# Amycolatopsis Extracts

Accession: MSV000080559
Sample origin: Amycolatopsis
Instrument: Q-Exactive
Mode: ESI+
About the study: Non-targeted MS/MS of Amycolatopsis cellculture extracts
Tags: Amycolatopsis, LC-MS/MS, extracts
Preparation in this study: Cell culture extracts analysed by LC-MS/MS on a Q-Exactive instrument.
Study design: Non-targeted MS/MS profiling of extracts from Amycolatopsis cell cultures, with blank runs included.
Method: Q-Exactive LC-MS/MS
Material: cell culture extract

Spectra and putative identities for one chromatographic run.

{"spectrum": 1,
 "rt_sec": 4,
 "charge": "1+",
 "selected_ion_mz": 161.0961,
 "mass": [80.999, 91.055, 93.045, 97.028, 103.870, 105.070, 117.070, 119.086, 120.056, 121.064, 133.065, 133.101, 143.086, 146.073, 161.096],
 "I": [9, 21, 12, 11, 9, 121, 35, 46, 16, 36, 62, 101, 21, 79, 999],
 "assignment": ["", "C7H7+", "", "", "", "C8H9+", "C9H9+", "C9H11+", "", "C8H9O+", "C9H9O+", "C10H13+", "C11H11+", "C10H10O+•", "C11H13O+ precursor"]}
ID: Composition C11H13O+; not identified further.

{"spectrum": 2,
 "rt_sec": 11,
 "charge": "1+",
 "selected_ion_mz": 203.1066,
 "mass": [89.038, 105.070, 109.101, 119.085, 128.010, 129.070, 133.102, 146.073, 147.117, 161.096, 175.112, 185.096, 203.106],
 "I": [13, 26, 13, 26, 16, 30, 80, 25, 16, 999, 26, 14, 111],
 "assignment": ["", "", "", "", "", "", "C10H13+", "", "", "C11H13O+", "", "", "C13H15O2+ precursor"]}
ID: Composition C13H15O2+; not identified further.

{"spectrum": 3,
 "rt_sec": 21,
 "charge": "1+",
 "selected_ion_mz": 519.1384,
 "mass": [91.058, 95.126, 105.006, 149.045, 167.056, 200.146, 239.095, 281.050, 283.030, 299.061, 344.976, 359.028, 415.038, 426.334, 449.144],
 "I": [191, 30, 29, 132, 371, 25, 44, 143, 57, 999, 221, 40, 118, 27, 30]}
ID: No confident match or formula.

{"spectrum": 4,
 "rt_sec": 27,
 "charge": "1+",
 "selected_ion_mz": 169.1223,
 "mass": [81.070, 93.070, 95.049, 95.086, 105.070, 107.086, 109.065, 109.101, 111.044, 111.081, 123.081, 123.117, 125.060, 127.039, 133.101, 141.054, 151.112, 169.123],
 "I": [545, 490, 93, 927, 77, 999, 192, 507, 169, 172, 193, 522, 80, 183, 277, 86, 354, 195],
 "assignment": ["C6H9+", "C7H9+", "C6H7O+", "C7H11+", "C8H9+", "C8H11+", "C7H9O+", "C8H13+", "C6H7O2+", "C7H11O+", "C8H11O+", "C9H15+", "C7H9O2+", "", "C10H13+", "", "C10H15O+", "C10H17O2+ precursor"]}
ID: Ion C10H17O2+, likely [M+H]+ of C10H16O2; structure open.

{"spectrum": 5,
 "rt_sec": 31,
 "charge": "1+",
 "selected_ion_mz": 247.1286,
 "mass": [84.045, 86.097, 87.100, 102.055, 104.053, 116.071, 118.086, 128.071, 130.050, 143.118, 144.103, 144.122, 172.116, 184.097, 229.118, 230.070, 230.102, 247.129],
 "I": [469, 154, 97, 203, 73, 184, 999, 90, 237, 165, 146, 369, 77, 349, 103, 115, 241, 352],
 "assignment": ["C4H6NO+", "C5H12N+", "", "C4H8NO2+", "", "C5H10NO2+", "C5H12NO2+", "C6H10NO2+", "C5H8NO3+", "C7H15N2O+", "C7H14NO2+", "", "", "C9H14NO3+", "C10H17N2O4+", "", "C10H16NO5+", "C10H19N2O5+ precursor"]}
ID: Ion C10H19N2O5+, likely [M+H]+ of C10H18N2O5; structure open. Class: Carboxylic acids and derivatives.
Chance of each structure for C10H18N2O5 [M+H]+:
- 0.26 gamma-glutamylvaline, CC(C)C(NC(=O)CCC(N)C(=O)O)C(=O)O
- 0.08 2-amino-5-[[(1S)-1-carboxybutyl]amino]-5-oxopentanoic acid, CCCC(NC(=O)CCC(N)C(=O)O)C(=O)O
- 0.66 other

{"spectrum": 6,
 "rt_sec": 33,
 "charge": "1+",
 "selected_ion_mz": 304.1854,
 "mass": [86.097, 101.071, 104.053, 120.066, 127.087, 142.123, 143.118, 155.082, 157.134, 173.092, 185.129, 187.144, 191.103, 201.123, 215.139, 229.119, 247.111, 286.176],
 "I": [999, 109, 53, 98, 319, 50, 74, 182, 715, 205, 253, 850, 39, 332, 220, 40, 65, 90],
 "assignment": ["C5H12N+", "C4H9N2O+", "", "C4H10NO3+", "C6H11N2O+", "C8H16NO+", "C7H15N2O+", "C7H11N2O2+", "C8H17N2O+", "C7H13N2O3+", "C9H17N2O2+", "C9H19N2O2+", "", "C9H17N2O3+", "C10H19N2O3+", "C10H17N2O4+", "", "C13H24N3O4+"]}
ID: Ion C13H26N3O5+, likely [M+H]+ of C13H25N3O5; structure open. Class: Polypeptides.
Chance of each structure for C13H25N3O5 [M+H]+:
- 0.11 Leu-Ala-Thr, CC(C)CC(N)C(=O)NC(C)C(=O)NC(C(=O)O)C(C)O
- 0.89 other

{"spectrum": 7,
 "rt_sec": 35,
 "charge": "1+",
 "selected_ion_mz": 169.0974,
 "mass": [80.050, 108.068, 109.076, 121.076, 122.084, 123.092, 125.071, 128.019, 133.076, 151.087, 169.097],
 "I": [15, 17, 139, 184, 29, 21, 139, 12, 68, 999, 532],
 "assignment": ["", "", "C6H9N2+", "C7H9N2+", "", "", "C6H9N2O+", "", "C8H9N2+", "C8H11N2O+", "C8H13N2O2+ precursor"]}
ID: Composition C8H13N2O2+; not identified further. Class: Diazines.

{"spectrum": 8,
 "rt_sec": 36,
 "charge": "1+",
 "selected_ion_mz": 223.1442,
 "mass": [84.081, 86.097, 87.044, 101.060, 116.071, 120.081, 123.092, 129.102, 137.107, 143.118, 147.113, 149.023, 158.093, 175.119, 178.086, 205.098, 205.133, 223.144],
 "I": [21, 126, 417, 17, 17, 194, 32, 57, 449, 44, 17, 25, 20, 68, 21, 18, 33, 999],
 "assignment": ["C5H10N+", "C5H12N+", "C4H7O2+", "", "", "C8H10N+", "C7H11N2+", "C6H13N2O+", "C8H13N2+", "C7H15N2O+", "", "", "", "", "C10H12NO2+", "", "C12H17N2O+", "C12H19N2O2+ precursor"]}
ID: Best ion formula, uncertain: C12H19N2O2+.

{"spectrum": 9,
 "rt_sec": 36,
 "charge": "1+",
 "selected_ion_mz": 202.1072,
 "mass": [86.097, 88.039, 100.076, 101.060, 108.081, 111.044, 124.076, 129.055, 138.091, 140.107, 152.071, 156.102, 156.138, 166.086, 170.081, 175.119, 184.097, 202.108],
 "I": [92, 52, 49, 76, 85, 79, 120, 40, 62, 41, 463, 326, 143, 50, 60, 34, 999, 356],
 "assignment": ["C5H12N+", "C3H6NO2+", "C5H10NO+", "C5H9O2+", "C7H10N+", "C6H7O2+", "C7H10NO+", "C6H9O3+", "C8H12NO+", "C8H14NO+", "C8H10NO2+", "C8H14NO2+", "", "C9H12NO2+", "C8H12NO3+", "", "C9H14NO3+", "C9H16NO4+ precursor"]}
ID: Composition C9H16NO4+; not identified further.

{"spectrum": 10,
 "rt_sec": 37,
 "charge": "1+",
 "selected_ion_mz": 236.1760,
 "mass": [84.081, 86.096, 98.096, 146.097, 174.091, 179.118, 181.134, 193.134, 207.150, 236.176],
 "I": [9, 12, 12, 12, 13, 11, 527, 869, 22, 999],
 "assignment": ["", "", "", "", "", "", "C10H17N2O+", "C11H17N2O+", "", "C13H22N3O+ precursor"]}
ID: Ion C13H22N3O+, likely [M+H]+ of C13H21N3O; structure open.

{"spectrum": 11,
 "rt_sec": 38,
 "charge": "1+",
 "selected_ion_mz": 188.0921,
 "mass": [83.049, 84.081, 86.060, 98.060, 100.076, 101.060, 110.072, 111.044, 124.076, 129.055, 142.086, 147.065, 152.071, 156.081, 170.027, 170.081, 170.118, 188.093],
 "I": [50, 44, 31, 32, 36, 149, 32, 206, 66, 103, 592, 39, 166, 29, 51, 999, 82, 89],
 "assignment": ["C5H7O+", "C5H10N+", "", "", "", "C5H9O2+", "", "C6H7O2+", "C7H10NO+", "C6H9O3+", "C7H12NO2+", "", "C8H10NO2+", "", "", "C8H12NO3+", "", "C8H14NO4+ precursor"]}
ID: Composition C8H14NO4+; not identified further.

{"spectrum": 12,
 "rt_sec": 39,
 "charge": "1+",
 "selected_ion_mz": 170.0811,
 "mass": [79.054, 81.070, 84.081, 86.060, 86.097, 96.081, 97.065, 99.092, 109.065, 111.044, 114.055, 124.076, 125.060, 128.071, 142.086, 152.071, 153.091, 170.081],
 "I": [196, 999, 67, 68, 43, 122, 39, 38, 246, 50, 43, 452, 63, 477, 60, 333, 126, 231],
 "assignment": ["C6H7+", "C6H9+", "C5H10N+", "C4H8NO+", "C5H12N+", "C6H10N+", "", "", "C7H9O+", "C6H7O2+", "C5H8NO2+", "C7H10NO+", "C7H9O2+", "C6H10NO2+", "C7H12NO2+", "C8H10NO2+", "", "C8H12NO3+ precursor"]}
ID: Composition C8H12NO3+; not identified further. Possibly an in-source product of 11.

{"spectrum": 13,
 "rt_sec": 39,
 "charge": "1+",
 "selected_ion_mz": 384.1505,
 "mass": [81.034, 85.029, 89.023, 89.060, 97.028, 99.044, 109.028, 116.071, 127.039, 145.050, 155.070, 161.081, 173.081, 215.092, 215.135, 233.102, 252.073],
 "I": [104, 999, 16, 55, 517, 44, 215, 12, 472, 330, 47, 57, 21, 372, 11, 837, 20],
 "assignment": ["C5H5O+", "C4H5O2+", "", "C4H9O2+", "C5H5O2+", "C5H7O2+", "C6H5O2+", "", "C6H7O3+", "C6H9O4+", "C8H11O3+", "C7H13O4+", "", "C10H15O5+", "", "C10H17O6+", ""]}
ID: Composition C14H26NO11+; not identified further.

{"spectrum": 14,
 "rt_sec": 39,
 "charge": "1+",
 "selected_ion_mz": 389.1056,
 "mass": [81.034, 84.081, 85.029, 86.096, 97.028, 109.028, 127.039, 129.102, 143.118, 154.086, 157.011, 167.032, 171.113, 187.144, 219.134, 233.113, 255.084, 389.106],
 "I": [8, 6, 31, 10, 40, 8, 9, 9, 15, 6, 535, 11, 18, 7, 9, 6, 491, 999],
 "assignment": ["", "", "C4H5O2+", "", "C5H5O2+", "", "", "", "", "", "C4H6NaO5+", "", "", "", "", "", "C10H16NaO6+", "C14H22NaO11+ precursor"]}
ID: Composition C14H22NaO11+; not identified further. Another ion of the same compound would help confirm this.

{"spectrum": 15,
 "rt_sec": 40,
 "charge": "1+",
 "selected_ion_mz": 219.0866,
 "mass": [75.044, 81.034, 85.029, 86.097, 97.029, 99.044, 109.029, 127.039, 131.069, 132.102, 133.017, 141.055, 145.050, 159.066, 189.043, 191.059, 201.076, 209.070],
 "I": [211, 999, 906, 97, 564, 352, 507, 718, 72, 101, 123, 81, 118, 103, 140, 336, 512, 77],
 "assignment": ["C3H7O2+", "C5H5O+", "C4H5O2+", "", "C5H5O2+", "C5H7O2+", "C6H5O2+", "C6H7O3+", "", "", "", "C7H9O3+", "C6H9O4+", "C7H11O4+", "", "", "C9H13O5+", ""]}
ID: Composition C9H15O6+; not identified further.

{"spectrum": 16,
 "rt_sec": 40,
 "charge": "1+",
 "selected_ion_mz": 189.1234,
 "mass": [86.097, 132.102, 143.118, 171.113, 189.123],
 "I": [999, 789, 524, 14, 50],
 "assignment": ["C5H12N+", "C6H14NO2+", "C7H15N2O+", "", "C8H17N2O3+ precursor"]}
ID: Ion C8H17N2O3+, likely [M+H]+ of C8H16N2O3; structure open. Class: Carboxylic acids and derivatives.
Chance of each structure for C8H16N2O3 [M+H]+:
- 0.16 Gly-Ile, CCC(C)C(NC(=O)CN)C(=O)O
- 0.12 Gly-Leu, CC(C)CC(NC(=O)CN)C(=O)O
- 0.72 other

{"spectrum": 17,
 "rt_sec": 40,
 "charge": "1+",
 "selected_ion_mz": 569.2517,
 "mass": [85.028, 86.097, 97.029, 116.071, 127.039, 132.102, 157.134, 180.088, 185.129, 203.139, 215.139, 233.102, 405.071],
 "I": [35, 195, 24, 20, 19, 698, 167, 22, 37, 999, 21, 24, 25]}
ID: Unknown.

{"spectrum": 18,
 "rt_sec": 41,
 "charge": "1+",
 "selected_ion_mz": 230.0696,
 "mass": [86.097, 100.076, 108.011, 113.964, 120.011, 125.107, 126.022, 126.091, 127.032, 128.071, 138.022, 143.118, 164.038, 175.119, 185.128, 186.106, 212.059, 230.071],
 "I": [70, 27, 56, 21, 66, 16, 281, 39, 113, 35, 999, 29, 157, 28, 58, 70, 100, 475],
 "assignment": ["", "", "C2H6NO2S+", "", "C3H6NO2S+", "", "C2H8NO3S+", "", "", "", "C3H8NO3S+", "", "C5H10NO3S+", "", "", "", "C6H14NO5S+", "C6H16NO6S+ precursor"]}
ID: [M+H]+ of TES (C6H15NO6S); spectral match. O=S(=O)(O)CCNC(CO)(CO)CO. Class: Organic acids and derivatives > Organic sulfonic acids and derivatives.

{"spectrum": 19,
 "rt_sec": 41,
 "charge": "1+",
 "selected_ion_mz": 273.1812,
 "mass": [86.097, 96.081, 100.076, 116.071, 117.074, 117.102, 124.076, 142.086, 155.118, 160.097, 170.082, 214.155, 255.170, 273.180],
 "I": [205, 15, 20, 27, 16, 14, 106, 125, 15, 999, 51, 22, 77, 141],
 "assignment": ["C5H12N+", "", "", "", "", "", "C7H10NO+", "C7H12NO2+", "", "C7H14NO3+", "C8H12NO3+", "", "C13H23N2O3+", "C13H25N2O4+ precursor"]}
ID: Ion C13H25N2O4+, likely [M+H]+ of C13H24N2O4; structure open. Class: Carboxylic acids and derivatives.
Chance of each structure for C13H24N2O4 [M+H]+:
- 0.14 CC(C)CC(N)C(=O)N1CCCC1C(O)CC(=O)O (in silico)
- 0.05 CCC(C)C(N)C(=O)N1CCCC1C(O)CC(=O)O (in silico)
- 0.81 other

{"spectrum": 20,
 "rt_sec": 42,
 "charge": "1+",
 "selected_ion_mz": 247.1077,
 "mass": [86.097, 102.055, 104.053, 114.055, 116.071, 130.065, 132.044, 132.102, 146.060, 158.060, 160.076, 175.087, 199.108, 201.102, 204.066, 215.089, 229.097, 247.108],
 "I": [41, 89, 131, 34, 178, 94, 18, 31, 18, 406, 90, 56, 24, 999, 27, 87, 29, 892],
 "assignment": ["", "C4H8NO2+", "", "", "C5H10NO2+", "C9H8N+", "", "", "", "C10H8NO+", "C10H10NO+", "C10H11N2O+", "", "C12H13N2O+", "", "", "", "C13H15N2O3+ precursor"]}
ID: Ion C13H15N2O3+, likely [M+H]+ of C13H14N2O3; structure open. Class: Carboxylic acids and derivatives.
Chance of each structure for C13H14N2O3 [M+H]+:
- 0.13 CC1NC(C(=O)O)CC12C(=O)Nc1ccccc12 (in silico)
- 0.87 other

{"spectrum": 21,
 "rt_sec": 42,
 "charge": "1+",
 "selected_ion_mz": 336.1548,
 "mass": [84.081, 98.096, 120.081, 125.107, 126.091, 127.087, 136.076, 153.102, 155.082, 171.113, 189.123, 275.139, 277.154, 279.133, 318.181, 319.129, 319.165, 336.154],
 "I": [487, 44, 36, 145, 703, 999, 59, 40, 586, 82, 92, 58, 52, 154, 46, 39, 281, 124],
 "assignment": ["C5H10N+", "C6H12N+", "", "C7H13N2+", "C7H12NO+", "C6H11N2O+", "C8H10NO+", "C8H13N2O+", "C7H11N2O2+", "C8H15N2O2+", "C8H17N2O3+", "C15H19N2O3+", "C15H21N2O3+", "C14H19N2O4+", "", "", "", "C16H22N3O5+ precursor"]}
ID: Ion C16H22N3O5+, likely [M+H]+ of C16H21N3O5; structure open.

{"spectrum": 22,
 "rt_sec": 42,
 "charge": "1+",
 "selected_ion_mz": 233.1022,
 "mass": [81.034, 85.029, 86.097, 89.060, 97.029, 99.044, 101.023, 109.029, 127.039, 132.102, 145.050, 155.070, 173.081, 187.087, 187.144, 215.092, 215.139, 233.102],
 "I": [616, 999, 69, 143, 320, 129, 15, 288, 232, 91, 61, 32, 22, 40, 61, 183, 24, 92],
 "assignment": ["C5H5O+", "C4H5O2+", "", "C4H9O2+", "C5H5O2+", "C5H7O2+", "", "C6H5O2+", "C6H7O3+", "", "C6H9O4+", "", "", "", "", "C10H15O5+", "", "C10H17O6+ precursor"]}
ID: Composition C10H17O6+; not identified further.

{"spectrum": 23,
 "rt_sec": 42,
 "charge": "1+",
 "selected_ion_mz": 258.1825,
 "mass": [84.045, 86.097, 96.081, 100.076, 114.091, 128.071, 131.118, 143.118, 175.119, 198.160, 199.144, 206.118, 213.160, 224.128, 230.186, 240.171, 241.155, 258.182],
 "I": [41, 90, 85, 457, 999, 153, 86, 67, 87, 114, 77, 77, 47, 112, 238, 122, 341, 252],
 "assignment": ["C4H6NO+", "C5H12N+", "C6H10N+", "C5H10NO+", "C6H12NO+", "C6H10NO2+", "C6H15N2O+", "C7H15N2O+", "", "C10H20N3O+", "C10H19N2O2+", "", "C11H21N2O2+", "", "C11H24N3O2+", "C12H22N3O2+", "C12H21N2O3+", "C12H24N3O3+ precursor"]}
ID: Ion C12H24N3O3+, likely [M+H]+ of C12H23N3O3; structure open.
Chance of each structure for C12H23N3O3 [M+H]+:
- 0.18 NC(=O)CCCCCNC(=O)CCCCC(N)=O (in silico)
- 0.82 other

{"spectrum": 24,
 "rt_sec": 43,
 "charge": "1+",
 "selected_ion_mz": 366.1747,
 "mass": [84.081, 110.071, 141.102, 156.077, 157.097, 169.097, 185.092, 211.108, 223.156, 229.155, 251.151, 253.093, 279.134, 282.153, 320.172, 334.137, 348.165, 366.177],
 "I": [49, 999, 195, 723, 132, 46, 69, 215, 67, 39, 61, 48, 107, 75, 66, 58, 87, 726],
 "assignment": ["C5H10N+", "C5H8N3+", "C7H13N2O+", "C6H10N3O2+", "C7H13N2O2+", "C8H13N2O2+", "C8H13N2O3+", "C10H15N2O3+", "", "", "C12H19N4O2+", "C10H13N4O4+", "C14H19N2O4+", "", "C15H22N5O3+", "", "C16H22N5O4+", "C16H24N5O5+ precursor"]}
ID: Ion C16H24N5O5+, likely [M+H]+ of C16H23N5O5; structure open. Class: Carboxylic acids and derivatives.

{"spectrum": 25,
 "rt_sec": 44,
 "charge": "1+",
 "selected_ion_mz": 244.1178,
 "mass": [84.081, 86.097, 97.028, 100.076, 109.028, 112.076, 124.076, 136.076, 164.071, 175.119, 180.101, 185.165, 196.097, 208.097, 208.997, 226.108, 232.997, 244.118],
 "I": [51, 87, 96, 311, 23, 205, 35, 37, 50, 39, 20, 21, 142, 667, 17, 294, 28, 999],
 "assignment": ["C5H10N+", "C5H12N+", "C5H5O2+", "C5H10NO+", "", "C6H10NO+", "C7H10NO+", "C8H10NO+", "C9H10NO2+", "", "", "", "C10H14NO3+", "C11H14NO3+", "", "C11H16NO4+", "", "C11H18NO5+ precursor"]}
ID: Composition C11H18NO5+; not identified further. Class: Organooxygen compounds.

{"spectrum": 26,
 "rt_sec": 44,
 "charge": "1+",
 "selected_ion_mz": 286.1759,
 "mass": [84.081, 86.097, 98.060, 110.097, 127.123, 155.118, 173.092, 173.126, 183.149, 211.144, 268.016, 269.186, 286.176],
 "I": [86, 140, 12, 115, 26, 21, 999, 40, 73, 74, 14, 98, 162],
 "assignment": ["C5H10N+", "C5H12N+", "", "C7H12N+", "", "", "C7H13N2O3+", "", "C10H19N2O+", "C11H19N2O2+", "", "", "C13H24N3O4+ precursor"]}
ID: Ion C13H24N3O4+, likely [M+H]+ of C13H23N3O4; structure open. Class: Carboxylic acids and derivatives.
Chance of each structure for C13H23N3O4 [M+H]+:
- 0.30 Leu-Pro-Gly, CC(C)CC(N)C(=O)N1CCCC1C(=O)NCC(=O)O
- 0.25 Ile-Pro-Gly, CCC(C)C(N)C(=O)N1CCCC1C(=O)NCC(=O)O
- 0.45 other

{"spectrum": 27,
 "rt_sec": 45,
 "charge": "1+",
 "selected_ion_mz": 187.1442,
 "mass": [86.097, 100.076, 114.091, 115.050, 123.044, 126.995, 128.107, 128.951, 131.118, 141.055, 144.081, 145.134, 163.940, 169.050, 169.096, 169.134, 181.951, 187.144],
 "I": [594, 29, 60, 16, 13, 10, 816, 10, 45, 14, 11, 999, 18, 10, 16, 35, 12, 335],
 "assignment": ["C5H12N+", "", "C6H12NO+ from *CCCCNC(C)=O", "", "", "", "C7H14NO+ from *CCCCCNC(C)=O", "", "C6H15N2O+", "", "", "C7H17N2O+", "", "", "", "", "", "C9H19N2O2+ precursor"]}
ID: N-(5-acetamidopentyl)acetamide, CC(=O)NCCCCCNC(C)=O; C9H18N2O2, [M+H]+. No standard was run.
Chance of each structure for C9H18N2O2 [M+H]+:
- 1.00 N-(5-acetamidopentyl)acetamide, CC(=O)NCCCCCNC(C)=O
- 0.00 other

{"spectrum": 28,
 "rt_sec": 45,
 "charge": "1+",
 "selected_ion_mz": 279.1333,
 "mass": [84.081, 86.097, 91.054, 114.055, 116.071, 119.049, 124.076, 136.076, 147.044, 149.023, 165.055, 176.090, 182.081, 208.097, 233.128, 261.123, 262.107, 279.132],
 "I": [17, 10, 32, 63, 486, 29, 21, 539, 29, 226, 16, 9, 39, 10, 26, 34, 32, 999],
 "assignment": ["", "C5H12N+", "C7H7+", "C5H8NO2+", "C5H10NO2+", "C8H7O+", "", "C8H10NO+", "C9H7O2+", "C8H5O3+", "", "", "", "", "", "", "C14H16NO4+", "C14H19N2O4+ precursor"]}
ID: Level 3: C14H18N2O4 | [M+H]+ | tyrosyl-proline or isomer | NC(Cc1ccc(O)cc1)C(=O)N1CCCC1C(=O)O. (Carboxylic acids and derivatives)

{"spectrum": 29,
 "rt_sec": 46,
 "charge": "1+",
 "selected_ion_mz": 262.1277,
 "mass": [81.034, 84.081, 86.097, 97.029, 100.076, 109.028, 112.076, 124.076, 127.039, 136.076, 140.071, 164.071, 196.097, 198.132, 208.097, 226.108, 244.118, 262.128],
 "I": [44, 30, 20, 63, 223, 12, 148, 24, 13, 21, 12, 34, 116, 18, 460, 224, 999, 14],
 "assignment": ["C5H5O+", "", "", "C5H5O2+", "C5H10NO+", "", "C6H10NO+", "", "", "", "", "", "C10H14NO3+", "", "C11H14NO3+", "C11H16NO4+", "C11H18NO5+", "C11H20NO6+ precursor"]}
ID: Ion C11H20NO6+, likely [M+H]+ of C11H19NO6; structure open. Class: Organooxygen compounds.
Chance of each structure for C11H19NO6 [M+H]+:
- 0.12 O=C1CCCCN1CC1(O)OC(CO)C(O)C1O (in silico)
- 0.07 CC1CCC(=O)N1CC1(O)OCC(O)C(O)C1O
- 0.05 O=C1CCCCN1CC1(O)OCC(O)C(O)C1O (in silico)
- 0.05 O=C1CCCCN1C1OC(CO)C(O)C(O)C1O
- 0.71 other
